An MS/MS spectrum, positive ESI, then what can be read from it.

{"title": "F1", "pepmass": 185.1290, "chargeState": "1+", "peaks": [[70.0655, 706, "C4H8N+ (C5H9NO2 lost)"], [84.0810, 334, "C5H10N+ (C4H7NO2 lost)"], [84.9600, 504], [102.0916, 999, "C5H12NO+ (C4H5NO lost)"], [109.0651, 334, "C7H9O+ (C2H8N2O lost)"], [126.0916, 740, "C7H12NO+ (C2H5NO lost)"], [129.1026, 363, "C6H13N2O+ (C3H4O lost)"], [140.1074, 424, "C8H14NO+ (CH3NO lost)"], [168.1023, 328, "C9H14NO2+ (NH3 lost)"], [185.1289, 508, "C9H17N2O2+ precursor"]]}
Result: Composition C9H17N2O2+; not identified further. Estimated probability 0.99. Retention 84 s.

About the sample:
Organism or sample type: Homo sapiens
Acquired on: Q Exactive
Treatment: hydrogen peroxide bleaching
Method: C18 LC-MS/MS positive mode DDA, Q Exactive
Material: tooth crown (enamel and dentin)
Data set: phase 3 300 human teeth samples
